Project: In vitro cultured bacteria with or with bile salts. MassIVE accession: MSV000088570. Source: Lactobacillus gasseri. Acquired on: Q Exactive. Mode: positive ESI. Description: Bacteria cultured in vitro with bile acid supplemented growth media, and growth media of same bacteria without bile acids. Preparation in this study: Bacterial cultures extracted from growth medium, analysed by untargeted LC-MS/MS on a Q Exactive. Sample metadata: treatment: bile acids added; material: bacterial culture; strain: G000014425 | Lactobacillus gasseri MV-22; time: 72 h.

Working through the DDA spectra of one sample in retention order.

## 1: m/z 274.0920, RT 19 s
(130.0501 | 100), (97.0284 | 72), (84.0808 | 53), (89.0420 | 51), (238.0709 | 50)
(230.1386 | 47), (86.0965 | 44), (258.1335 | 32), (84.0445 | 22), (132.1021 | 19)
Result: Best ion formula, uncertain: C11H16NO7+. Confidence 0.74.
Peak assignments: 238.0709 C11H12NO5+ loss of 2 H2O | 130.0501 C5H8NO3+ | 97.0284 C5H5O2+ | 86.0965 C5H12N+ | 84.0808 C5H10N+ | 84.0445 C4H6NO+

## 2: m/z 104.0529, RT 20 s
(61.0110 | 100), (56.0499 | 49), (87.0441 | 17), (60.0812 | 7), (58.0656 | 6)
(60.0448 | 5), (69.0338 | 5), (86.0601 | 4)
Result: Ion formula C4H10NS+; adduct and structure open. May be an in-source fragment. Confidence 1.00.
Peak assignments: 61.0110 C2H5S+ loss of C2H5N | 60.0812 C3H10N+ loss of CS | 58.0656 C3H8N+ loss of CH2S | 56.0499 C3H6N+ loss of CH4S

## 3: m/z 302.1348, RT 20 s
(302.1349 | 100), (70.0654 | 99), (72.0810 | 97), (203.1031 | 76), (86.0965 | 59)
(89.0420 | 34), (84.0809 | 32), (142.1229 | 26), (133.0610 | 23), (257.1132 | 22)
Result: C12H20N3O6+; most likely C12H19N3O6 as [M+H]+. No structure assigned. Confidence 0.73.
Possible structures for C12H19N3O6 [M+H]+ (probability): Glypromate, NCC(=O)N1CCCC1C(=O)NC(CCC(=O)O)C(=O)O, p=0.31 | Pro-Gly-Glu, O=C(O)CCC(NC(=O)CNC(=O)C1CCCN1)C(=O)O, p=0.04 | none of these, p=0.65
Peak assignments: 302.1349 C12H20N3O6+ precursor | 257.1132 C11H17N2O5+ loss of CH3NO | 203.1031 C8H15N2O4+ loss of C4H5NO2 | 142.1229 C8H16NO+ | 133.0610 C4H9N2O3+ | 86.0965 C5H12N+ | 84.0809 C5H10N+ | 72.0810 C4H10N+ | 70.0654 C4H8N+

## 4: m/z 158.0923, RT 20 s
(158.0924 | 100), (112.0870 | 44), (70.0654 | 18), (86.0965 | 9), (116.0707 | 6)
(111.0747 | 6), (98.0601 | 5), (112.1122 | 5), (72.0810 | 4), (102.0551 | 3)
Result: Ion formula C6H12N3O2+; adduct and structure open. Confidence 1.00.
Peak assignments: 158.0924 C6H12N3O2+ precursor | 116.0707 C5H10NO2+ loss of CH2N2 | 112.0870 C5H10N3+ loss of CH2O2 | 102.0551 C4H8NO2+ loss of C2H4N2 | 98.0601 C5H8NO+ loss of CH4N2O | 86.0965 C5H12N+ loss of CN2O2 | 72.0810 C4H10N+ loss of C2H2N2O2 | 70.0654 C4H8N+ loss of C2H4N2O2

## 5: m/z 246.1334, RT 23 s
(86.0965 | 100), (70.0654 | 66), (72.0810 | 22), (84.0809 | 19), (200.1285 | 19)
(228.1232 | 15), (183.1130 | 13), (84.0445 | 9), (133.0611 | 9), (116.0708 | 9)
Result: Ion formula C11H20NO5+; adduct and structure open. Confidence 0.95.
Peak assignments: 228.1232 C11H18NO4+ loss of H2O | 200.1285 C10H18NO3+ loss of CH2O2 | 116.0708 C5H10NO2+ | 86.0965 C5H12N+ | 84.0809 C5H10N+ | 84.0445 C4H6NO+ | 72.0810 C4H10N+ | 70.0654 C4H8N+

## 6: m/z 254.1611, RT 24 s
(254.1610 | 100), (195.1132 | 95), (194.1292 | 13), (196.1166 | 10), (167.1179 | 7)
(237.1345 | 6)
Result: Ion formula C11H20N5O2+; adduct and structure open. Class: Carboxylic acids and derivatives. Confidence 1.00.
Peak assignments: 254.1610 C11H20N5O2+ precursor | 237.1345 C11H17N4O2+ loss of NH3 | 195.1132 C10H15N2O2+ loss of CH5N3 | 194.1292 C10H16N3O+ loss of CH4N2O | 167.1179 C9H15N2O+ loss of C2H5N3O

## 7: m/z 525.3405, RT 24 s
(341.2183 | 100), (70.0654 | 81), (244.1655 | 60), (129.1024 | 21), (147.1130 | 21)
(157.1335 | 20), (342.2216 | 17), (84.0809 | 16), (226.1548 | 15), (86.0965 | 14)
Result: C25H45N6O6+; most likely C25H44N6O6 as [M+H]+. No structure assigned. Confidence 0.97.
Possible structures for C25H44N6O6 [M+H]+ (probability): CCC(C)C(NC(=O)C(C)N)C(=O)N1CCCC1C(=O)N1CCCC1C(=O)NC(CCCCN)C(=O)O (in silico), p=0.15 | CC(C)CC(NC(=O)C(C)N)C(=O)N1CCCC1C(=O)N1CCCC1C(=O)NC(CCCCN)C(=O)O (in silico), p=0.09 | none of these, p=0.76
Peak assignments: 341.2183 C16H29N4O4+ | 244.1655 C11H22N3O3+ | 226.1548 C11H20N3O2+ | 157.1335 C8H17N2O+ | 147.1130 C6H15N2O2+ | 129.1024 C6H13N2O+ | 86.0965 C5H12N+ | 84.0809 C5H10N+ | 70.0654 C4H8N+

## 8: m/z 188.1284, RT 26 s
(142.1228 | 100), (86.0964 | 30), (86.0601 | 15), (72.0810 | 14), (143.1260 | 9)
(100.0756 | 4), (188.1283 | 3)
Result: Ion formula C9H18NO3+; adduct and structure open. Confidence 1.00.
Peak assignments: 188.1283 C9H18NO3+ precursor | 142.1228 C8H16NO+ loss of CH2O2 | 100.0756 C5H10NO+ loss of C4H8O2 | 86.0964 C5H12N+ | 86.0601 C4H8NO+ | 72.0810 C4H10N+

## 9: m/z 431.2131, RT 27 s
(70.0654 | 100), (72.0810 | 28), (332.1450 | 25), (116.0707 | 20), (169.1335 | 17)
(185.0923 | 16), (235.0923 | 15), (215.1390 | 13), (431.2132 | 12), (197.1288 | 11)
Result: C18H31N4O8+; most likely C18H30N4O8 as [M+H]+. No structure assigned. Confidence 0.98.
Possible structures for C18H30N4O8 [M+H]+ (probability): CC(C)C(N)C(=O)N1CCCC1C(=O)NC(CO)C(=O)NC(CCC(=O)O)C(=O)O (in silico), p=0.20 | none of these, p=0.80
Peak assignments: 431.2132 C18H31N4O8+ precursor | 332.1450 C13H22N3O7+ loss of C5H9NO | 235.0923 C8H15N2O6+ | 215.1390 C10H19N2O3+ | 197.1288 C10H17N2O2+ | 185.0923 C8H13N2O3+ | 169.1335 C9H17N2O+ | 116.0707 C5H10NO2+ | 72.0810 C4H10N+ | 70.0654 C4H8N+

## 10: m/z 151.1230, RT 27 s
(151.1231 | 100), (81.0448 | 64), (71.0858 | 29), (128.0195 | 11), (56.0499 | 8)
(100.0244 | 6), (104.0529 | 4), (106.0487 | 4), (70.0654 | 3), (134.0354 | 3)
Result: Ion formula C9H15N2+; adduct and structure open. Confidence 0.93.
Possible structures for C9H15N2 [M]+ (probability): 1-pentylpyridazin-1-ium, CCCCC[n+]1ccccn1, p=0.10 | 1-pentylpyrazin-1-ium, CCCCC[n+]1ccncc1, p=0.08 | none of these, p=0.82
Peak assignments: 151.1231 C9H15N2+ precursor | 81.0448 C4H5N2+ loss of C5H10 | 71.0858 C5H11+ loss of C4H4N2 | 70.0654 C4H8N+ loss of C5H7N | 56.0499 C3H6N+ loss of C6H9N

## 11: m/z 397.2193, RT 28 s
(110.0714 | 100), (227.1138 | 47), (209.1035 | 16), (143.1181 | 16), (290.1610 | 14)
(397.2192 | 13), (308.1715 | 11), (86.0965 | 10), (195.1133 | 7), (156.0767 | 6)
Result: C17H29N6O5+; most likely C17H28N6O5 as [M+H]+. No structure assigned. Confidence 0.99.
Possible structures for C17H28N6O5 [M+H]+ (probability): CC(C)CC(NC(=O)CN)C(=O)NC(Cc1cnc[nH]1)C(=O)NC(C)C(=O)O (in silico), p=0.12 | CCC(C)C(NC(=O)CN)C(=O)NC(Cc1cnc[nH]1)C(=O)NC(C)C(=O)O (in silico), p=0.10 | none of these, p=0.78
Peak assignments: 397.2192 C17H29N6O5+ precursor | 308.1715 C14H22N5O3+ loss of C3H7NO2 | 290.1610 C14H20N5O2+ | 227.1138 C9H15N4O3+ | 209.1035 C9H13N4O2+ | 195.1133 C10H15N2O2+ | 156.0767 C6H10N3O2+ | 143.1181 C7H15N2O+ | 110.0714 C5H8N3+ | 86.0965 C5H12N+

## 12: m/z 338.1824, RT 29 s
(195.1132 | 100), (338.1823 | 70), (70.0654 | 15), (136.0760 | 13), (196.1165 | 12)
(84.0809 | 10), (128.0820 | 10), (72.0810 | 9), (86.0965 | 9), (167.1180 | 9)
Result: Ion formula C15H24N5O4+; adduct and structure open. Confidence 1.00.
Peak assignments: 338.1823 C15H24N5O4+ precursor | 195.1132 C10H15N2O2+ | 167.1180 C9H15N2O+ | 136.0760 C8H10NO+ | 128.0820 C5H10N3O+ | 86.0965 C5H12N+ | 84.0809 C5H10N+ | 72.0810 C4H10N+ | 70.0654 C4H8N+

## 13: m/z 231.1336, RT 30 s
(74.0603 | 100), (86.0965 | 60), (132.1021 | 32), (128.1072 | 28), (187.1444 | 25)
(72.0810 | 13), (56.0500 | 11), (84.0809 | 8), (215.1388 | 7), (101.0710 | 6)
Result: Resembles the [M+H]+ spectrum of Thr-Ile (CCC(C)C(NC(=O)C(N)C(C)O)C(=O)O, m/z 233.1496); the precursor differs by -H2. Ion C10H19N2O4+, neutral C10H18N2O4. The scaffold is a hypothesis.
Peak assignments: 187.1444 C9H19N2O2+ loss of CO2 | 132.1021 C6H14NO2+ loss of C4H5NO2 | 101.0710 C4H9N2O+ | 86.0965 C5H12N+ | 84.0809 C5H10N+ | 74.0603 C3H8NO+ | 72.0810 C4H10N+ | 56.0500 C3H6N+

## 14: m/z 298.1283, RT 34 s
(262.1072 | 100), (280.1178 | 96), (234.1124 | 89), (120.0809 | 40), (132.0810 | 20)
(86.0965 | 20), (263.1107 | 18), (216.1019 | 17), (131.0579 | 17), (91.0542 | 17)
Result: C14H20NO6+; most likely C14H19NO6 as [M+H]+. No structure assigned. Confidence 0.96.
Possible structures for C14H19NO6 [M+H]+ (probability): O=C(O)C(Cc1ccccc1)NCC1(O)OCC(O)C1O, p=0.24 | O=C(O)C(Cc1ccccc1)NCC(=O)C(O)C(O)CO, p=0.19 | none of these, p=0.57
Peak assignments: 280.1178 C14H18NO5+ loss of H2O | 262.1072 C14H16NO4+ loss of 2 H2O | 234.1124 C13H16NO3+ loss of CH2O2 + H2O | 216.1019 C13H14NO2+ loss of CH6O4 | 132.0810 C9H10N+ | 120.0809 C8H10N+ | 91.0542 C7H7+ | 86.0965 C5H12N+

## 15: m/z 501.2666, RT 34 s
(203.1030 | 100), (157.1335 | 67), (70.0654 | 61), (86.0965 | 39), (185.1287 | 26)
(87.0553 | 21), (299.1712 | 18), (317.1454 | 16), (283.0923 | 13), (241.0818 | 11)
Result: C21H37N6O8+; most likely C21H36N6O8 as [M+H]+. No structure assigned. Confidence 0.99.
Possible structures for C21H36N6O8 [M+H]+ (probability): CC(C)CC(NC(=O)C(C)N)C(=O)NC(CC(N)=O)C(=O)N1CCCC1C(=O)NC(CO)C(=O)O (in silico), p=0.16 | CC(C)CC(NC(=O)C(C)N)C(=O)NC(CC(N)=O)C(=O)NC(CO)C(=O)N1CCCC1C(=O)O, p=0.03 | none of these, p=0.81
Peak assignments: 317.1454 C12H21N4O6+ | 283.0923 C12H15N2O6+ | 241.0818 C10H13N2O5+ | 203.1030 C8H15N2O4+ | 185.1287 C9H17N2O2+ | 157.1335 C8H17N2O+ | 87.0553 C3H7N2O+ | 86.0965 C5H12N+ | 70.0654 C4H8N+

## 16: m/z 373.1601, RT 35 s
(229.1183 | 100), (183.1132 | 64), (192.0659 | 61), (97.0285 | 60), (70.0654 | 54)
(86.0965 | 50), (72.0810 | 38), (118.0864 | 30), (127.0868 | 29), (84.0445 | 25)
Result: Best ion formula, uncertain: C16H25N2O8+. Confidence 0.80.
Peak assignments: 229.1183 C10H17N2O4+ | 192.0659 C10H10NO3+ | 183.1132 C9H15N2O2+ | 127.0868 C6H11N2O+ | 118.0864 C5H12NO2+ | 97.0285 C5H5O2+ | 86.0965 C5H12N+ | 84.0445 C4H6NO+ | 72.0810 C4H10N+ | 70.0654 C4H8N+

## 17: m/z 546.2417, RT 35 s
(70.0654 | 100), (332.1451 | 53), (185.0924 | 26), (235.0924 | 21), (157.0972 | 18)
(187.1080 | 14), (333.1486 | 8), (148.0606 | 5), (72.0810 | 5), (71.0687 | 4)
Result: C22H36N5O11+; most likely C22H35N5O11 as [M+H]+. No structure assigned. Confidence 0.96.
Possible structures for C22H35N5O11 [M+H]+ (probability): CC(C)C(NC(=O)C(N)CC(=O)O)C(=O)N1CCCC1C(=O)NC(CO)C(=O)NC(CCC(=O)O)C(=O)O (in silico), p=0.22 | none of these, p=0.78
Peak assignments: 332.1451 C13H22N3O7+ | 235.0924 C8H15N2O6+ | 187.1080 C8H15N2O3+ | 185.0924 C8H13N2O3+ | 157.0972 C7H13N2O2+ | 148.0606 C5H10NO4+ | 72.0810 C4H10N+ | 70.0654 C4H8N+

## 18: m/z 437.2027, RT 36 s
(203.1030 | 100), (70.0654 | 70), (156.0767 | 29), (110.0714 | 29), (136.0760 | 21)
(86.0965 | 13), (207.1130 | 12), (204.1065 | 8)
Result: C20H29N4O7+; most likely C20H28N4O7 as [M+H]+. No structure assigned. Confidence 0.98.
Possible structures for C20H28N4O7 [M+H]+ (probability): CC(NC(=O)C(N)Cc1ccc(O)cc1)C(=O)N1CCCC1C(=O)NC(CO)C(=O)O (in silico), p=0.10 | CC(N)C(=O)NC(Cc1ccc(O)cc1)C(=O)N1CCCC1C(=O)NC(CO)C(=O)O (in silico), p=0.06 | none of these, p=0.84
Peak assignments: 207.1130 C11H15N2O2+ | 203.1030 C8H15N2O4+ | 156.0767 C6H10N3O2+ | 136.0760 C8H10NO+ | 110.0714 C5H8N3+ | 86.0965 C5H12N+ | 70.0654 C4H8N+

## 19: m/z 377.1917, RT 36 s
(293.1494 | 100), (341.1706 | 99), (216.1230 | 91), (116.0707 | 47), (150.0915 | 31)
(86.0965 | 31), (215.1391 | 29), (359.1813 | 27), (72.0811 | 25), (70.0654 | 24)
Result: C16H29N2O8+; most likely C16H28N2O8 as [M+H]+. No structure assigned. Confidence 0.89.
Possible structures for C16H28N2O8 [M+H]+ (probability): CC(C)C(NCC(=O)C(O)C(O)C(O)CO)C(=O)N1CCCC1C(=O)O (in silico), p=0.09 | CC(C)C(NCC1(O)OC(CO)C(O)C1O)C(=O)N1CCCC1C(=O)O (in silico), p=0.05 | none of these, p=0.86
Peak assignments: 359.1813 C16H27N2O7+ loss of H2O | 341.1706 C16H25N2O6+ loss of 2 H2O | 293.1494 C15H21N2O4+ loss of CH8O4 | 216.1230 C10H18NO4+ | 215.1391 C10H19N2O3+ | 150.0915 C9H12NO+ | 116.0707 C5H10NO2+ | 86.0965 C5H12N+ | 72.0811 C4H10N+ | 70.0654 C4H8N+

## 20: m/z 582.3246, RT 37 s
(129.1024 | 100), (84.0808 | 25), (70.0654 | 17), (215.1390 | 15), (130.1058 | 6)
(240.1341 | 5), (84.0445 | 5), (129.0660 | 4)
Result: Ion formula C26H44N7O8+; adduct and structure open. Confidence 0.93.
Peak assignments: 240.1341 C11H18N3O3+ | 215.1390 C10H19N2O3+ | 129.1024 C6H13N2O+ | 129.0660 C5H9N2O2+ | 84.0808 C5H10N+ | 84.0445 C4H6NO+ | 70.0654 C4H8N+

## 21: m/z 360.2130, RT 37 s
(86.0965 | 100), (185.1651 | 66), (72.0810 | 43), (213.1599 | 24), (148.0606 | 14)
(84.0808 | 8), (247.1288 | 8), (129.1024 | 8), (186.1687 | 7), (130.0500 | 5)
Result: C16H30N3O6+; most likely C16H29N3O6 as [M+H]+. No structure assigned. Confidence 0.97.
Possible structures for C16H29N3O6 [M+H]+ (probability): Ile-Val-Glu, CCC(C)C(N)C(=O)NC(C(=O)NC(CCC(=O)O)C(=O)O)C(C)C, p=0.48 | Leu-Val-Glu, CC(C)CC(N)C(=O)NC(C(=O)NC(CCC(=O)O)C(=O)O)C(C)C, p=0.06 | Val-Ile-Glu, CCC(C)C(NC(=O)C(N)C(C)C)C(=O)NC(CCC(=O)O)C(=O)O, p=0.04 | none of these, p=0.42
Peak assignments: 247.1288 C10H19N2O5+ | 213.1599 C11H21N2O2+ | 185.1651 C10H21N2O+ | 148.0606 C5H10NO4+ | 130.0500 C5H8NO3+ | 129.1024 C6H13N2O+ | 86.0965 C5H12N+ | 84.0808 C5H10N+ | 72.0810 C4H10N+

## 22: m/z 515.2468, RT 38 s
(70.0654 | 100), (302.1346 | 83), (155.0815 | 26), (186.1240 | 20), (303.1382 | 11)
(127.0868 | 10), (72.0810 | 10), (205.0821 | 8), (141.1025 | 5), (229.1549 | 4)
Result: C21H35N6O9+; most likely C21H34N6O9 as [M+H]+. No structure assigned. Confidence 0.99.
Possible structures for C21H34N6O9 [M+H]+ (probability): CC(C)C(NC(=O)C(N)CC(N)=O)C(=O)N1CCCC1C(=O)NCC(=O)NC(CCC(=O)O)C(=O)O (in silico), p=0.21 | none of these, p=0.79
Peak assignments: 302.1346 C12H20N3O6+ | 229.1549 C11H21N2O3+ | 205.0821 C7H13N2O5+ | 186.1240 C8H16N3O2+ | 155.0815 C7H11N2O2+ | 141.1025 C7H13N2O+ | 127.0868 C6H11N2O+ | 72.0810 C4H10N+ | 70.0654 C4H8N+

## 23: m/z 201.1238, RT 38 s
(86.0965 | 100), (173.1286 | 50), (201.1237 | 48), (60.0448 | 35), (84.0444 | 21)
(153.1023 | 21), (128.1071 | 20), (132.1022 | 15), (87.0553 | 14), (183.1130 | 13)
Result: Ion formula C9H17N2O3+; adduct and structure open. Confidence 1.00.
Peak assignments: 201.1237 C9H17N2O3+ precursor | 183.1130 C9H15N2O2+ loss of H2O | 173.1286 C8H17N2O2+ loss of CO | 153.1023 C8H13N2O+ loss of CH4O2 | 132.1022 C6H14NO2+ loss of C3H3NO | 128.1071 C7H14NO+ loss of C2H3NO2 | 87.0553 C3H7N2O+ | 86.0965 C5H12N+ | 84.0444 C4H6NO+ | 60.0448 C2H6NO+

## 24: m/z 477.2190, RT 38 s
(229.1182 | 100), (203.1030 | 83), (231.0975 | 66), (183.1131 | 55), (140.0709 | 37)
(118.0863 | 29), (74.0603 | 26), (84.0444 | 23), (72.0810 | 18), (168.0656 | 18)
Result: C19H33N4O10+; most likely C19H32N4O10 as [M+H]+. No structure assigned. Class: Polypeptides. Confidence 1.00.
Possible structures for C19H32N4O10 [M+H]+ (probability): CC(C)C(NC(=O)C(CCC(=O)O)NC(=O)C(CCC(=O)O)NC(=O)C(N)C(C)O)C(=O)O (in silico), p=0.16 | none of these, p=0.84
Peak assignments: 231.0975 C9H15N2O5+ | 229.1182 C10H17N2O4+ | 203.1030 C8H15N2O4+ | 183.1131 C9H15N2O2+ | 168.0656 C8H10NO3+ | 140.0709 C7H10NO2+ | 118.0863 C5H12NO2+ | 84.0444 C4H6NO+ | 74.0603 C3H8NO+ | 72.0810 C4H10N+

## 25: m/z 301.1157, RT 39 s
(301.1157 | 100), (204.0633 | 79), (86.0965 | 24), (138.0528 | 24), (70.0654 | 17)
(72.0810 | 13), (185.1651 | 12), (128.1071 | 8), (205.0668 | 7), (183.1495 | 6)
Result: C14H18N2NaO4+; most likely C14H18N2O4 as [M+Na]+. No structure assigned. Confidence 0.95.
Possible structures for C14H18N2O4 [M+Na]+ (probability): prolyltyrosine, O=C(O)C(Cc1ccc(O)cc1)NC(=O)C1CCCN1, p=0.15 | tyrosyl-proline, NC(Cc1ccc(O)cc1)C(=O)N1CCCC1C(=O)O, p=0.14 | none of these, p=0.71
Peak assignments: 301.1157 C14H18N2NaO4+ precursor | 204.0633 C9H11NNaO3+ loss of C5H7NO | 138.0528 C5H9NNaO2+ | 128.1071 C7H14NO+ | 86.0965 C5H12N+ | 72.0810 C4H10N+ | 70.0654 C4H8N+

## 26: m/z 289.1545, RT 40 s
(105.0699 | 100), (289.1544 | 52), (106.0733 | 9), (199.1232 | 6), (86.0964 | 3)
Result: Ion formula C16H21N2O3+; adduct and structure open. Confidence 0.99.
Peak assignments: 289.1544 C16H21N2O3+ precursor | 199.1232 C13H15N2+ loss of C3H6O3 | 105.0699 C8H9+

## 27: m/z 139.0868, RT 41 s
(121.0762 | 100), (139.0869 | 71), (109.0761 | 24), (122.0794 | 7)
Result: C7H11N2O+; most likely C7H10N2O as [M+H]+. No structure assigned. Confidence 0.93.
Possible structures for C7H10N2O [M+H]+ (probability): 2-(3-methylpyrazin-2-yl)ethanol, Cc1nccnc1CCO, p=0.30 | 2-(6-methylpyrazin-2-yl)ethanol, Cc1cncc(CCO)n1, p=0.21 | 2-(5-methylpyrazin-2-yl)ethanol, Cc1cnc(CCO)cn1, p=0.05 | 3-(2-methyl-1H-imidazol-5-yl)prop-2-en-1-ol, Cc1ncc(C=CCO)[nH]1, p=0.03 | none of these, p=0.41
Peak assignments: 139.0869 C7H11N2O+ precursor | 121.0762 C7H9N2+ loss of H2O | 109.0761 C6H9N2+ loss of CH2O

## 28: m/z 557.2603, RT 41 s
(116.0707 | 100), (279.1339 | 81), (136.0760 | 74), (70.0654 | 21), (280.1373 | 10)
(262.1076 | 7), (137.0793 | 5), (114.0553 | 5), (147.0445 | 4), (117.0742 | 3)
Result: Ion formula C28H37N4O8+; adduct and structure open. Class: Carboxylic acids and derivatives. Confidence 0.99.
Peak assignments: 279.1339 C14H19N2O4+ | 262.1076 C14H16NO4+ | 136.0760 C8H10NO+ | 116.0707 C5H10NO2+ | 114.0553 C5H8NO2+ | 70.0654 C4H8N+

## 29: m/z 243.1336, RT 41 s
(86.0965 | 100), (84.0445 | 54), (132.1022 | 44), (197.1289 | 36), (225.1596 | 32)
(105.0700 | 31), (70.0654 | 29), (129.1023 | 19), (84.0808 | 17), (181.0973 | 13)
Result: Ion formula C11H19N2O4+; adduct and structure open. Confidence 1.00.
Peak assignments: 197.1289 C10H17N2O2+ loss of CH2O2 | 181.0973 C9H13N2O2+ loss of C2H6O2 | 132.1022 C6H14NO2+ | 129.1023 C6H13N2O+ | 105.0700 C8H9+ | 86.0965 C5H12N+ | 84.0808 C5H10N+ | 84.0445 C4H6NO+ | 70.0654 C4H8N+

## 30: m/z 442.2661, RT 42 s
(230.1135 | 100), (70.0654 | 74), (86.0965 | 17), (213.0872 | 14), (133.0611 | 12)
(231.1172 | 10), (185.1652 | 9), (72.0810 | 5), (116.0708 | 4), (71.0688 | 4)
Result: C20H36N5O6+; most likely C20H35N5O6 as [M+H]+. No structure assigned. Confidence 1.00.
Possible structures for C20H35N5O6 [M+H]+ (probability): CC(C)CC(N)C(=O)NC(C(=O)N1CCCC1C(=O)NC(CC(N)=O)C(=O)O)C(C)C (in silico), p=0.07 | CCC(C)C(N)C(=O)NC(C(=O)N1CCCC1C(=O)NC(CC(N)=O)C(=O)O)C(C)C (in silico), p=0.04 | none of these, p=0.89
Peak assignments: 230.1135 C9H16N3O4+ | 213.0872 C9H13N2O4+ | 185.1652 C10H21N2O+ | 133.0611 C4H9N2O3+ | 86.0965 C5H12N+ | 72.0810 C4H10N+ | 70.0654 C4H8N+

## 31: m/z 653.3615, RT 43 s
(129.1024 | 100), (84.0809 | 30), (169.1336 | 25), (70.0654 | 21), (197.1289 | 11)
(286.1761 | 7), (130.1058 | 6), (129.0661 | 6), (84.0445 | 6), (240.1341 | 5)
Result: Ion formula C29H49N8O9+; adduct and structure open. Confidence 0.99.
Peak assignments: 286.1761 C13H24N3O4+ | 240.1341 C11H18N3O3+ | 197.1289 C10H17N2O2+ | 169.1336 C9H17N2O+ | 129.1024 C6H13N2O+ | 129.0661 C5H9N2O2+ | 84.0809 C5H10N+ | 84.0445 C4H6NO+ | 70.0654 C4H8N+

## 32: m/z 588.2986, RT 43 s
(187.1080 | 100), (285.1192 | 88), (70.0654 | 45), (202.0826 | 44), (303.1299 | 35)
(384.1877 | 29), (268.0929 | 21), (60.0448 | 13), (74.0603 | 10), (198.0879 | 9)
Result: C24H42N7O10+; most likely C24H41N7O10 as [M+H]+. No structure assigned. Confidence 0.98.
Peak assignments: 268.0929 C11H14N3O5+ | 202.0826 C7H12N3O4+ | 198.0879 C8H12N3O3+ | 187.1080 C8H15N2O3+ | 74.0603 C3H8NO+ | 70.0654 C4H8N+ | 60.0448 C2H6NO+

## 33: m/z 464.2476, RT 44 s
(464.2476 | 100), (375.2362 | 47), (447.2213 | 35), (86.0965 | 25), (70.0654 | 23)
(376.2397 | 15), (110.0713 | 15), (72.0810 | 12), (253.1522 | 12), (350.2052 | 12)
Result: C20H35N5NaO6+; most likely C20H35N5O6 as [M+Na]+. No structure assigned. Confidence 0.96.
Peak assignments: 464.2476 C20H35N5NaO6+ precursor | 447.2213 C20H32N4NaO6+ loss of NH3 | 375.2362 C18H32N4NaO3+ loss of C2H3NO3 | 350.2052 C16H29N3NaO4+ | 253.1522 C11H22N2NaO3+ | 110.0713 C5H8N3+ | 86.0965 C5H12N+ | 72.0810 C4H10N+ | 70.0654 C4H8N+

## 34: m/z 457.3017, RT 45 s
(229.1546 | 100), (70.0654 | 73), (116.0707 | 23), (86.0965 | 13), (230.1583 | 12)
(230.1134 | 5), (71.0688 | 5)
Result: Ion formula C22H41N4O6+; adduct and structure open. Confidence 0.98.
Peak assignments: 230.1134 C9H16N3O4+ | 229.1546 C11H21N2O3+ | 116.0707 C5H10NO2+ | 86.0965 C5H12N+ | 70.0654 C4H8N+

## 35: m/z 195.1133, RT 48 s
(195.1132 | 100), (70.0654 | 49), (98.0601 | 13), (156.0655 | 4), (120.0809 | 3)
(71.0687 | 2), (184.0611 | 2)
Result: Ion formula C10H15N2O2+; adduct and structure open. May be an in-source fragment. Confidence 1.00.
Peak assignments: 195.1132 C10H15N2O2+ precursor | 120.0809 C8H10N+ loss of C2H5NO2 | 98.0601 C5H8NO+ loss of C5H7NO | 70.0654 C4H8N+

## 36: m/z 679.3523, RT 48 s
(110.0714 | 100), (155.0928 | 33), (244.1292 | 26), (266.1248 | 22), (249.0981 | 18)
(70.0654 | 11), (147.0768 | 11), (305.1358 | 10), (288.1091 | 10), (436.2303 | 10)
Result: C29H47N10O9+; most likely C29H46N10O9 as [M+H]+. No structure assigned. Confidence 1.00.
Possible structures for C29H46N10O9 [M+H]+ (probability): CC(C)CC(NC(=O)CNC(=O)C(CCC(N)=O)NC(=O)C(N)Cc1cnc[nH]1)C(=O)N1CCCC1C(=O)NC(CCC(N)=O)C(=O)O, p=0.42 | CCC(C)C(NC(=O)CNC(=O)C(CCC(N)=O)NC(=O)C(N)Cc1cnc[nH]1)C(=O)N1CCCC1C(=O)NC(CCC(N)=O)C(=O)O (in silico), p=0.05 | none of these, p=0.53
Peak assignments: 305.1358 C13H17N6O3+ | 288.1091 C13H14N5O3+ | 266.1248 C11H16N5O3+ | 249.0981 C11H13N4O3+ | 244.1292 C10H18N3O4+ | 155.0928 C6H11N4O+ | 147.0768 C5H11N2O3+ | 110.0714 C5H8N3+ | 70.0654 C4H8N+

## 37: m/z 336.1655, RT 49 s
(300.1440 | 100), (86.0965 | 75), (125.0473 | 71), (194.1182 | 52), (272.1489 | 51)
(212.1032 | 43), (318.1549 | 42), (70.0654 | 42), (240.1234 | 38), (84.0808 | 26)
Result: C14H26NO8+; most likely C14H25NO8 as [M+H]+. No structure assigned. Confidence 0.93.
Peak assignments: 318.1549 C14H24NO7+ loss of H2O | 300.1440 C14H22NO6+ loss of 2 H2O | 272.1489 C13H22NO5+ loss of CH2O2 + H2O | 240.1234 C12H18NO4+ loss of C2H8O4 | 194.1182 C11H16NO2+ | 125.0473 C6H7NO2+• | 86.0965 C5H12N+ | 84.0808 C5H10N+ | 70.0654 C4H8N+

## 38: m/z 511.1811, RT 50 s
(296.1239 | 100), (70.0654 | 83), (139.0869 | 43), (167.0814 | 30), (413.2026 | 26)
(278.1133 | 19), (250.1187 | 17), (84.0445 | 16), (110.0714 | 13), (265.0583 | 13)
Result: C18H32N4O11P+; most likely C18H31N4O11P as [M+H]+. No structure assigned. Confidence 0.94.
Possible structures for C18H31N4O11P [M+H]+ (probability): CC(C)C(NC(=O)C(CCC(=O)O)NC(=O)C1CCCN1C(=O)C(N)COP(=O)(O)O)C(=O)O (in silico), p=0.18 | none of these, p=0.82
Peak assignments: 413.2026 C18H29N4O7+ loss of H3PO4 | 296.1239 C13H18N3O5+ | 278.1133 C13H16N3O4+ | 265.0583 C8H14N2O6P+ | 250.1187 C12H16N3O3+ | 167.0814 C8H11N2O2+ | 139.0869 C7H11N2O+ | 110.0714 C5H8N3+ | 84.0445 C4H6NO+ | 70.0654 C4H8N+
